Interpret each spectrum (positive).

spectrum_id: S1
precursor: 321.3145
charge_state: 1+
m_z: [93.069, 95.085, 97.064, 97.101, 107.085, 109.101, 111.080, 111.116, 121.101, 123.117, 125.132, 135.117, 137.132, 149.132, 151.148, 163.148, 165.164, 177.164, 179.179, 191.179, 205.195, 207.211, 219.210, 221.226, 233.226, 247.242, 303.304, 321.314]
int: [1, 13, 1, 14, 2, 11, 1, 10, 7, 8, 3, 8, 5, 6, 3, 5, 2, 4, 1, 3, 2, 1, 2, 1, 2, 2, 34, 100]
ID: Ion formula C22H41O+; adduct and structure open. RT = 505 s.
Annotated peaks: 95.085 = C7H11+ | 97.101 = C7H13+ | 107.085 = C8H11+ | 109.101 = C8H13+ | 111.116 = C8H15+ | 121.101 = C9H13+ | 123.117 = C9H15+ | 125.132 = C9H17+ | 135.117 = C10H15+ | 137.132 = C10H17+ | 149.132 = C11H17+ | 151.148 = C11H19+ | 163.148 = C12H19+ | 165.164 = C12H21+ | 177.164 = C13H21+ | 191.179 = C14H23+ | 205.195 = C15H25+ | 219.210 = C16H27+ | 221.226 = C16H29+ | 233.226 = C17H29+ (loss of C5H12O) | 247.242 = C18H31+ (loss of C4H10O) | 303.304 = C22H39+ (loss of H2O) | 321.314 = C22H41O+ precursor

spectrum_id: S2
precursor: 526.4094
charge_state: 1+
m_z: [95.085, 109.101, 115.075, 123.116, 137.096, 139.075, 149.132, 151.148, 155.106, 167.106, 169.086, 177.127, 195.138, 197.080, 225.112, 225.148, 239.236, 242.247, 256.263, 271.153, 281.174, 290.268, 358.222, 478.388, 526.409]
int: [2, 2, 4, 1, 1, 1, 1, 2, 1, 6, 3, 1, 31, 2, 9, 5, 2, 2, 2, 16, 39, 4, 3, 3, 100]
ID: Ion formula C30H56NO6+; adduct and structure open. RT = 516 s.
Annotated peaks: 95.085 = C7H11+ | 109.101 = C8H13+ | 115.075 = C6H11O2+ | 151.148 = C11H19+ | 167.106 = C10H15O2+ | 169.086 = C9H13O3+ | 195.138 = C12H19O2+ | 197.080 = C10H13O4+ | 225.112 = C12H17O4+ | 225.148 = C13H21O3+ | 239.236 = C16H31O+ | 242.247 = C15H32NO+ | 256.263 = C16H34NO+ | 271.153 = C14H23O5+ | 281.174 = C16H25O4+ | 290.268 = C16H36NO3+ | 358.222 = C18H32NO6+ | 478.388 = C29H52NO4+ (loss of CH4O2) | 526.409 = C30H56NO6+ precursor

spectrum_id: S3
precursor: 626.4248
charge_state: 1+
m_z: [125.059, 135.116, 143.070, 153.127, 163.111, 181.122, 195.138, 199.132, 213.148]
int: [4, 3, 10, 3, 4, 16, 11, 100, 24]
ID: Likely formula C34H56O9 ([M+NH4]+, ion C34H60NO9+). Class: Macrolides and analogues. RT = 521 s.
Annotated peaks: 143.070 = C7H11O3+ | 181.122 = C11H17O2+ | 195.138 = C12H19O2+ | 199.132 = C11H19O3+ | 213.148 = C12H21O3+
Structure candidates for C34H56O9 [M+NH4]+, most likely first: CCC1CC2CCC(O2)C(C)C(=O)OC(C(C)C)CC2CCC(O2)C(C)C(=O)OC(CC)CC2CCC(O2)C(C)C(=O)O1 (in silico) 7% | CCC1CC2CCC(O2)C(CC)C(=O)OC(CC)CC2CCC(O2)C(C)C(=O)OC(CC)CC2CCC(O2)C(C)C(=O)O1 (in silico) 3% | none of these 90%

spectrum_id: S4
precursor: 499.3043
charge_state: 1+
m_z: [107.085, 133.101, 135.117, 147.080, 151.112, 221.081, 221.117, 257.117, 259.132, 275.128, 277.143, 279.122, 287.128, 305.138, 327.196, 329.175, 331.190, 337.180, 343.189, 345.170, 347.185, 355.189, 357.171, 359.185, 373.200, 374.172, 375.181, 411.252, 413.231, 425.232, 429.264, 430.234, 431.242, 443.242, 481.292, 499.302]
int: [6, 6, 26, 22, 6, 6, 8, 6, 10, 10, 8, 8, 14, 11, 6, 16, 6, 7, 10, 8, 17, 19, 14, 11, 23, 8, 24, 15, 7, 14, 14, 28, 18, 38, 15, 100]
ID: Ion formula probably C30H43O6+. RT = 527 s.
Annotated peaks: 107.085 = C8H11+ | 133.101 = C10H13+ | 135.117 = C10H15+ | 147.080 = C10H11O+ | 151.112 = C10H15O+ | 221.081 = C12H13O4+ | 221.117 = C13H17O3+ | 257.117 = C16H17O3+ | 259.132 = C16H19O3+ | 275.128 = C16H19O4+ | 277.143 = C16H21O4+ | 279.122 = C15H19O5+ | 287.128 = C17H19O4+ | 305.138 = C17H21O5+ | 327.196 = C21H27O3+ | 329.175 = C20H25O4+ | 331.190 = C20H27O4+ | 337.180 = C22H25O3+ | 343.189 = C21H27O4+ | 345.170 = C20H25O5+ | 347.185 = C20H27O5+ | 355.189 = C22H27O4+ | 359.185 = C21H27O5+ | 373.200 = C22H29O5+ | 374.172 = C21H26O6+• | 375.181 = C21H27O6+ | 411.252 = C26H35O4+ (loss of C4H8O2) | 413.231 = C25H33O5+ (loss of C5H10O) | 425.232 = C26H33O5+ (loss of C4H10O) | 429.264 = C26H37O5+ (loss of C4H6O) | 430.234 = C25H34O6+• | 431.242 = C25H35O6+ (loss of C5H8) | 443.242 = C26H35O6+ (loss of C4H8) | 481.292 = C30H41O5+ (loss of H2O) | 499.302 = C30H43O6+ precursor

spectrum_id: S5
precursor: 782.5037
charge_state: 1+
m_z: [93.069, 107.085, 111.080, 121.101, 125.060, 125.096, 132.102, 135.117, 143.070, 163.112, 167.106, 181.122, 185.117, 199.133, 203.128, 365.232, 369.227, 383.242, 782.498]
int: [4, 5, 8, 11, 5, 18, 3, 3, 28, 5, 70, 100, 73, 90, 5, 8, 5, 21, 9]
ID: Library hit: Dinactin; C42H68O12; [M+NH4]+; CCC1CC2CCC(O2)C(C)C(=O)OC(C)CC2CCC(O2)C(C)C(=O)OC(CC)CC2CCC(O2)C(C)C(=O)OC(C)CC2CCC(O2)C(C)C(=O)O1. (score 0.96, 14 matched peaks). RT = 575 s.
Annotated peaks: 93.069 = C7H9+ | 111.080 = C7H11O+ | 121.101 = C9H13+ | 125.096 = C8H13O+ | 143.070 = C7H11O3+ | 163.112 = C11H15O+ | 167.106 = C10H15O2+ | 181.122 = C11H17O2+ | 185.117 = C10H17O3+ | 199.133 = C11H19O3+ | 203.128 = C10H19O4+ | 365.232 = C21H33O5+ | 369.227 = C20H33O6+ | 383.242 = C21H35O6+ | 782.498 = C42H72NO12+ precursor

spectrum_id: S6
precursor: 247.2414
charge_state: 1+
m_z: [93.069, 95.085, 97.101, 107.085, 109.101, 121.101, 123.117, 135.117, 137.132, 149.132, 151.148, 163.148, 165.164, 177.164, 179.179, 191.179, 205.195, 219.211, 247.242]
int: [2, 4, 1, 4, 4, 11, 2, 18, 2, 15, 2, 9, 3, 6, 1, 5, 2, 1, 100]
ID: Ion formula C18H31+; adduct and structure open. RT = 587 s.
Annotated peaks: 93.069 = C7H9+ | 95.085 = C7H11+ | 97.101 = C7H13+ | 107.085 = C8H11+ | 109.101 = C8H13+ | 121.101 = C9H13+ | 123.117 = C9H15+ | 135.117 = C10H15+ | 137.132 = C10H17+ | 149.132 = C11H17+ (loss of C7H14) | 151.148 = C11H19+ (loss of C7H12) | 163.148 = C12H19+ (loss of C6H12) | 165.164 = C12H21+ (loss of C6H10) | 177.164 = C13H21+ (loss of C5H10) | 179.179 = C13H23+ (loss of C5H8) | 191.179 = C14H23+ (loss of C4H8) | 205.195 = C15H25+ (loss of C3H6) | 247.242 = C18H31+ precursor

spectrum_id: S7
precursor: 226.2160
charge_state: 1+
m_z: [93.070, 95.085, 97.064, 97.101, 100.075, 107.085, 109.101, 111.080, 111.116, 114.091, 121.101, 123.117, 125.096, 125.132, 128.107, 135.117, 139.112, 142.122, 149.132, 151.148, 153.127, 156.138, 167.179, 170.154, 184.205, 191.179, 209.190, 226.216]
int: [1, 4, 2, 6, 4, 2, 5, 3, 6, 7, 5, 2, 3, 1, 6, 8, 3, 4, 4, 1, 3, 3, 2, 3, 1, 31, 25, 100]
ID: Ion formula C14H28NO+; adduct and structure open. Class: Fatty Acyls. RT = 597 s.
Annotated peaks: 95.085 = C7H11+ | 97.064 = C6H9O+ | 97.101 = C7H13+ | 100.075 = C5H10NO+ | 107.085 = C8H11+ | 109.101 = C8H13+ | 111.080 = C7H11O+ | 111.116 = C8H15+ | 114.091 = C6H12NO+ | 121.101 = C9H13+ | 123.117 = C9H15+ | 125.096 = C8H13O+ | 125.132 = C9H17+ | 128.107 = C7H14NO+ (loss of C7H14) | 139.112 = C9H15O+ (loss of C5H13N) | 142.122 = C8H16NO+ (loss of C6H12) | 149.132 = C11H17+ (loss of C3H11NO) | 153.127 = C10H17O+ (loss of C4H11N) | 156.138 = C9H18NO+ (loss of C5H10) | 167.179 = C12H23+ (loss of C2H5NO) | 170.154 = C10H20NO+ (loss of C4H8) | 191.179 = C14H23+ (loss of H2O + NH3) | 209.190 = C14H25O+ (loss of NH3) | 226.216 = C14H28NO+ precursor

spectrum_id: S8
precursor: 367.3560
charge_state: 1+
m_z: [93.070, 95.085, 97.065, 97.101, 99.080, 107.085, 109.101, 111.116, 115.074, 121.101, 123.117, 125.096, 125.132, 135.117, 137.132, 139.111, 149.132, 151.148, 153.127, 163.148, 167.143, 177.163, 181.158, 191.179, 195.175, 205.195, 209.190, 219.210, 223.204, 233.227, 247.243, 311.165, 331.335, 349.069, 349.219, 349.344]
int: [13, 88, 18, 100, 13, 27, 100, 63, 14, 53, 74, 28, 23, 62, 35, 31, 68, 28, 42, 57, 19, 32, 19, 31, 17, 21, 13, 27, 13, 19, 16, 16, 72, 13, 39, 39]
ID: Likely formula C24H46O2 ([M+H]+, ion C24H47O2+). RT = 616 s.
Annotated peaks: 93.070 = C7H9+ | 95.085 = C7H11+ | 97.065 = C6H9O+ | 97.101 = C7H13+ | 99.080 = C6H11O+ | 107.085 = C8H11+ | 109.101 = C8H13+ | 111.116 = C8H15+ | 115.074 = C6H11O2+ | 121.101 = C9H13+ | 123.117 = C9H15+ | 125.096 = C8H13O+ | 125.132 = C9H17+ | 135.117 = C10H15+ | 137.132 = C10H17+ | 139.111 = C9H15O+ | 149.132 = C11H17+ | 151.148 = C11H19+ | 153.127 = C10H17O+ | 163.148 = C12H19+ | 167.143 = C11H19O+ | 177.163 = C13H21+ | 181.158 = C12H21O+ | 191.179 = C14H23+ | 209.190 = C14H25O+ | 223.204 = C15H27O+ | 331.335 = C24H43+ (loss of 2 H2O) | 349.344 = C24H45O+ (loss of H2O)

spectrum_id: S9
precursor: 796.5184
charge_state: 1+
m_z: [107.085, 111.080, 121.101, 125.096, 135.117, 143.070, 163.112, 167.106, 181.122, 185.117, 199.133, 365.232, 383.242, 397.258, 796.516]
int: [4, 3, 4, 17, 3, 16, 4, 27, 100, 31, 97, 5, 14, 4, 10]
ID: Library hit: Trinactin; C43H70O12; [M+NH4]+; CCC1CC2CCC(O2)C(C)C(=O)OC(CC)CC2CCC(O2)C(C)C(=O)OC(CC)CC2CCC(O2)C(C)C(=O)OC(C)CC2CCC(O2)C(C)C(=O)O1. RT = 620 s.
Annotated peaks: 107.085 = C8H11+ | 111.080 = C7H11O+ | 121.101 = C9H13+ | 125.096 = C8H13O+ | 135.117 = C10H15+ | 143.070 = C7H11O3+ | 163.112 = C11H15O+ | 167.106 = C10H15O2+ | 181.122 = C11H17O2+ | 185.117 = C10H17O3+ | 199.133 = C11H19O3+ | 365.232 = C21H33O5+ | 383.242 = C21H35O6+ | 397.258 = C22H37O6+ | 796.516 = C43H74NO12+ precursor

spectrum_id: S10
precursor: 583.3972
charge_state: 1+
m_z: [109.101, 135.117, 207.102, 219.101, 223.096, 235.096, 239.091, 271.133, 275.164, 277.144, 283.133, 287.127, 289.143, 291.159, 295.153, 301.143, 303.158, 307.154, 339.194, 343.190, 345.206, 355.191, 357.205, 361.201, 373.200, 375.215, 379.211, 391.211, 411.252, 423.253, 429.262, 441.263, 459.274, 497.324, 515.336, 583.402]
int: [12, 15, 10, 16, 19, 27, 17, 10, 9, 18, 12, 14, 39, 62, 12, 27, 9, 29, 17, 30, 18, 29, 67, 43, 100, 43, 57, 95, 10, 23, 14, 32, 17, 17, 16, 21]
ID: Likely formula C36H54O6 ([M+H]+, ion C36H55O6+). RT = 624 s.
Annotated peaks: 109.101 = C8H13+ | 135.117 = C10H15+ | 207.102 = C12H15O3+ | 219.101 = C13H15O3+ | 223.096 = C12H15O4+ | 235.096 = C13H15O4+ | 239.091 = C12H15O5+ | 271.133 = C17H19O3+ | 275.164 = C17H23O3+ | 277.144 = C16H21O4+ | 283.133 = C18H19O3+ | 287.127 = C17H19O4+ | 289.143 = C17H21O4+ | 291.159 = C17H23O4+ | 295.153 = C16H23O5+ | 301.143 = C18H21O4+ | 303.158 = C18H23O4+ | 307.154 = C17H23O5+ | 339.194 = C22H27O3+ | 343.190 = C21H27O4+ | 345.206 = C21H29O4+ | 355.191 = C22H27O4+ | 357.205 = C22H29O4+ | 361.201 = C21H29O5+ | 373.200 = C22H29O5+ | 375.215 = C22H31O5+ | 379.211 = C21H31O6+ | 391.211 = C22H31O6+ | 411.252 = C26H35O4+ | 423.253 = C27H35O4+ | 429.262 = C26H37O5+ | 441.263 = C27H37O5+ | 459.274 = C27H39O6+ | 497.324 = C31H45O5+ (loss of C5H10O) | 515.336 = C31H47O6+ (loss of C5H8) | 583.402 = C36H55O6+ precursor

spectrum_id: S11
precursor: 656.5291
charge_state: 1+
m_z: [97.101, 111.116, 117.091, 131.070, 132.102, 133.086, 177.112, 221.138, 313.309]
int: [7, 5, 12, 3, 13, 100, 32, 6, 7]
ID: Ion formula C34H74NO10+; adduct and structure open. Class: Organooxygen compounds. RT = 631 s.
Annotated peaks: 97.101 = C7H13+ | 111.116 = C8H15+ | 117.091 = C6H13O2+ | 313.309 = C20H41O2+

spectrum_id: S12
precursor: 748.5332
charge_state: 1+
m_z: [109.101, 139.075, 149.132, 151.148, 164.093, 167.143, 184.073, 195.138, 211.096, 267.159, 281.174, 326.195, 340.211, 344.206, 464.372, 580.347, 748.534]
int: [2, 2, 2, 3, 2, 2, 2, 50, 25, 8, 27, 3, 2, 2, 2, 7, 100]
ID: Formula only (level 4): C43H73NO9, [M+H]+. RT = 643 s.
Annotated peaks: 109.101 = C8H13+ | 139.075 = C8H11O2+ | 149.132 = C11H17+ | 151.148 = C11H19+ | 195.138 = C12H19O2+ | 211.096 = C11H15O4+ | 267.159 = C15H23O4+ | 281.174 = C16H25O4+ | 326.195 = C17H28NO5+ | 340.211 = C18H30NO5+ | 580.347 = C31H50NO9+ | 748.534 = C43H74NO9+ precursor

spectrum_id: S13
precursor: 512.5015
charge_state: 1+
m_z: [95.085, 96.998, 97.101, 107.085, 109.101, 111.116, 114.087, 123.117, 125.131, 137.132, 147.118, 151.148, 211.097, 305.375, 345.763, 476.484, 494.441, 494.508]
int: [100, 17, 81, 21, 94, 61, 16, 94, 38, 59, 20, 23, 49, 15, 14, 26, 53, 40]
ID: Ion formula C32H66NO3+; adduct and structure open. RT = 659 s.
Annotated peaks: 95.085 = C7H11+ | 97.101 = C7H13+ | 107.085 = C8H11+ | 109.101 = C8H13+ | 111.116 = C8H15+ | 123.117 = C9H15+ | 125.131 = C9H17+ | 137.132 = C10H17+ | 151.148 = C11H19+

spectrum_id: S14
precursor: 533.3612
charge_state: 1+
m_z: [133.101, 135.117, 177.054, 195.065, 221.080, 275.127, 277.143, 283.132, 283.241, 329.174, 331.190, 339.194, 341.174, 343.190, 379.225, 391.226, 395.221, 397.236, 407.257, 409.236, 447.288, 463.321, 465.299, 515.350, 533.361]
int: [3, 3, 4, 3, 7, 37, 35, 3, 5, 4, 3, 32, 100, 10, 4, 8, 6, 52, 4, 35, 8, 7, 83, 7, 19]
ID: Ion formula probably C35H49O4+. RT = 691 s.
Annotated peaks: 177.054 = C10H9O3+ | 221.080 = C12H13O4+ | 275.127 = C16H19O4+ | 277.143 = C16H21O4+ | 283.241 = C21H31+ | 329.174 = C20H25O4+ | 339.194 = C22H27O3+ | 341.174 = C21H25O4+ | 343.190 = C21H27O4+ | 391.226 = C26H31O3+ | 395.221 = C25H31O4+ | 397.236 = C25H33O4+ | 407.257 = C27H35O3+ | 409.236 = C26H33O4+ | 447.288 = C30H39O3+ (loss of C5H10O) | 463.321 = C31H43O3+ (loss of C4H6O) | 465.299 = C30H41O4+ (loss of C5H8) | 515.350 = C35H47O3+ (loss of H2O) | 533.361 = C35H49O4+ precursor

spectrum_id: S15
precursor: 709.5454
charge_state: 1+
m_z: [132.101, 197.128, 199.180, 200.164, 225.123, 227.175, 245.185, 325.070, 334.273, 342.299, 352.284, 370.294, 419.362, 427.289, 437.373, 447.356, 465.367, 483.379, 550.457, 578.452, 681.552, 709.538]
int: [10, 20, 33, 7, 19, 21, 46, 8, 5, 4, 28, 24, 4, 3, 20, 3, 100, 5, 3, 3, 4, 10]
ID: Likely formula C39H72N4O7 ([M+H]+, ion C39H73N4O7+). RT = 696 s.
Annotated peaks: 132.101 = C6H14NO2+ | 197.128 = C10H17N2O2+ | 199.180 = C11H23N2O+ | 200.164 = C11H22NO2+ | 225.123 = C11H17N2O3+ | 227.175 = C12H23N2O2+ | 245.185 = C12H25N2O3+ | 334.273 = C21H36NO2+ | 352.284 = C21H38NO3+ | 370.294 = C21H40NO4+ | 419.362 = C26H47N2O2+ | 437.373 = C26H49N2O3+ | 465.367 = C27H49N2O4+ | 483.379 = C27H51N2O5+ | 681.552 = C38H73N4O6+ (loss of CO) | 709.538 = C39H73N4O7+ precursor

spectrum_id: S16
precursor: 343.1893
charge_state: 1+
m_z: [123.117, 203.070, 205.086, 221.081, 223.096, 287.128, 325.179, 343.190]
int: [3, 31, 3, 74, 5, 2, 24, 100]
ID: Ion formula C21H27O4+; adduct and structure open. May be an in-source fragment. RT = 717 s.
Annotated peaks: 123.117 = C9H15+ | 203.070 = C12H11O3+ | 221.081 = C12H13O4+ | 223.096 = C12H15O4+ | 325.179 = C21H25O3+ (loss of H2O) | 343.190 = C21H27O4+ precursor

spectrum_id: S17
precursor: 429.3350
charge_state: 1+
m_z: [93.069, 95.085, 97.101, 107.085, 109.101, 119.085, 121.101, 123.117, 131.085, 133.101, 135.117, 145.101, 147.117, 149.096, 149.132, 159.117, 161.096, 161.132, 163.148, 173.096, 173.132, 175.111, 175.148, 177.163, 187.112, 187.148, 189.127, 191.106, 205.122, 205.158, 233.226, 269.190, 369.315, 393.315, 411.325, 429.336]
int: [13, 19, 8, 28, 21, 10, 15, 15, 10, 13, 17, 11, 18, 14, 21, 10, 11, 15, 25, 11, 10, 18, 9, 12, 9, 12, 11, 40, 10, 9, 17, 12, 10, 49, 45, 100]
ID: Likely formula C28H44O3 ([M+H]+, ion C28H45O3+). RT = 723 s.
Annotated peaks: 93.069 = C7H9+ | 95.085 = C7H11+ | 97.101 = C7H13+ | 107.085 = C8H11+ | 109.101 = C8H13+ | 119.085 = C9H11+ | 121.101 = C9H13+ | 123.117 = C9H15+ | 131.085 = C10H11+ | 133.101 = C10H13+ | 135.117 = C10H15+ | 145.101 = C11H13+ | 147.117 = C11H15+ | 149.096 = C10H13O+ | 149.132 = C11H17+ | 159.117 = C12H15+ | 161.096 = C11H13O+ | 161.132 = C12H17+ | 163.148 = C12H19+ | 173.096 = C12H13O+ | 173.132 = C13H17+ | 175.111 = C12H15O+ | 175.148 = C13H19+ | 177.163 = C13H21+ | 187.112 = C13H15O+ | 187.148 = C14H19+ | 189.127 = C13H17O+ | 191.106 = C12H15O2+ | 205.122 = C13H17O2+ | 205.158 = C14H21O+ | 233.226 = C17H29+ | 269.190 = C19H25O+ | 369.315 = C26H41O+ (loss of C2H4O2) | 393.315 = C28H41O+ (loss of 2 H2O) | 411.325 = C28H43O2+ (loss of H2O) | 429.336 = C28H45O3+ precursor
Structure candidates for C28H44O3 [M+H]+, most likely first: Ergosterol peroxide, CC(C)C(C)C=CC(C)C1CCC2C1(C)CCC1C23C=CC2(CC(O)CCC12C)OO3 18% | CC1=CCCC2(C)C(CCC2C(C)C=CC(C)C(C)C)C(=O)CC2OC(CC1)CC2=O 7% | CC(C)C(C)C=CC(C)C1CCC2C(=CC3OOCC4=C3CC(O)CC4)CCCC21C 3% | none of these 72%

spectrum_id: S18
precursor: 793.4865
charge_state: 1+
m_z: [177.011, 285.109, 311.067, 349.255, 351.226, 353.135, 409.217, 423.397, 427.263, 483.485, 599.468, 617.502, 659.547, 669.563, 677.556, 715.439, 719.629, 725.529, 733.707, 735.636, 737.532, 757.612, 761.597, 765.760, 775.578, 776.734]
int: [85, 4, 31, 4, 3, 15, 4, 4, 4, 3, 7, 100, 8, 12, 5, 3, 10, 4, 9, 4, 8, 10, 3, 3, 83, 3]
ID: Unassigned. RT = 763 s

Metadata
Source given for the study: soil microbial community
Mass spectrometer: LTQ Orbitrap Velos Pro
Study design: Arid grassland soil was dried at 45 C for 7 days to simulate summer drought, then wet to 19% water content. The soil lipidome was profiled over the first 180 min after wet-up, compared with the dry soil at 0 min.
Time: 0 min after wet-up
Treatment: dry soil, no rewetting
Material: arid grassland soil
Method: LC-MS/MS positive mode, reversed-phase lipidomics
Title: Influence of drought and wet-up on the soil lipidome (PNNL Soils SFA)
